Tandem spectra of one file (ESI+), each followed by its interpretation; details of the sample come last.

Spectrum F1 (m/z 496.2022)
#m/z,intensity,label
87.044,8,C4H7O2+
115.039,8,C5H7O3+
133.046,6,
153.056,15,
154.063,10,
185.081,100,C9H13O4+
186.088,9,
209.081,7,C11H13O4+
227.092,21,C14H13NO2+•
251.125,9,
252.124,7,C13H18NO4+
259.058,8,
275.046,6,
281.103,9,
283.149,6,
303.044,6,
337.104,11,
347.133,18,C15H23O9+
What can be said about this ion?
Ion formula C20H34NO13+; adduct and structure open. RT = 124 s

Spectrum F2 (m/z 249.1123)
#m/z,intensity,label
115.055,5,C9H7+
128.063,5,C10H8+•
129.070,13,C10H9+
131.085,5,C10H11+
141.071,5,
144.058,5,
157.064,5,C11H9O+ loss of C3H8O3
159.081,14,C11H11O+ loss of C3H6O3
161.096,4,C11H13O+ loss of C3H4O3
170.074,6,
171.081,6,C12H11O+ loss of C2H6O3
173.059,4,C11H9O2+ loss of C3H8O2
187.076,10,C12H11O2+ loss of C2H6O2
189.090,5,
203.071,10,C12H11O3+ loss of C2H6O
204.079,8,
231.102,5,C14H15O3+ loss of H2O
249.113,100,C14H17O4+ (precursor)
What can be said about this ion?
Ion formula C14H17O4+; adduct and structure open. Possibly formed in the source. RT = 154 s

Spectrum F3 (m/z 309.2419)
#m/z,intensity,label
79.054,15,C6H7+
81.069,26,C6H9+
89.059,12,
93.069,27,C7H9+
95.083,24,
99.081,10,C6H11O+
109.102,14,C8H13+
121.103,8,
125.096,10,C8H13O+
134.104,7,
135.119,10,
149.132,14,C11H17+
151.093,12,
193.131,8,
211.132,15,C12H19O3+ loss of C7H14
291.251,12,
293.210,100,C18H29O3+ loss of CH4
309.238,9,C19H33O3+ (precursor)
Identity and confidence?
Ion formula C19H33O3+; adduct and structure open. RT = 332 s

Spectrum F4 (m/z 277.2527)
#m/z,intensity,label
81.034,8,C5H5O+
81.070,6,C6H9+
83.049,5,C5H7O+
91.052,6,
95.049,46,C6H7O+
95.083,8,
96.052,4,
105.070,4,C8H9+
107.089,4,
125.123,6,
161.123,3,
164.897,7,
173.131,4,
176.152,3,
194.078,4,
218.150,3,
272.046,5,
277.252,100,C19H33O+ (precursor)
Annotation?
Ion formula C19H33O+; adduct and structure open. RT = 441 s

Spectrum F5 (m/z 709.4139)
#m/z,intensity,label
115.078,6,
117.088,4,
175.129,7,C10H17F2+
184.075,3,
233.174,3,C13H21N4+
262.196,3,C17H25FN+
337.104,12,C24H14FO+
338.109,6,
365.072,3,
365.139,24,C23H17N4O+
366.138,8,C24H17FN3+
579.278,4,C33H33F2N8+
653.349,5,C37H43F2N8O+ loss of C4H8
706.453,3,
706.971,3,
707.401,34,
707.493,7,
709.413,100,C41H51F2N8O+ (precursor)
What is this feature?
Level 4: C41H50F2N8O | [M+H]+. RT = 499 s

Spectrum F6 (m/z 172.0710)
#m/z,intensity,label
99.062,4,
115.963,3,
130.060,100,C4H8N3O2+ loss of C2H2O
130.102,4,
131.061,9,
172.074,15,
What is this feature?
Ion C6H10N3O3+, likely [M+H]+ of C6H9N3O3; structure open. RT = 517 s

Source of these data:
Sample origin: Homo sapiens
Acquired on: maXis
Preparation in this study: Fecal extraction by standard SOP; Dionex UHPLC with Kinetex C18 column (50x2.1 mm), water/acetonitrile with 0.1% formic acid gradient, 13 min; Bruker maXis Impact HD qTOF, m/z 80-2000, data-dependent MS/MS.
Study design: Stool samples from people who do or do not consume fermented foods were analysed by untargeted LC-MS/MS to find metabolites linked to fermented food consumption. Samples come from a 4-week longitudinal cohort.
Sample metadata: material: feces
Study: Danone fermentation study
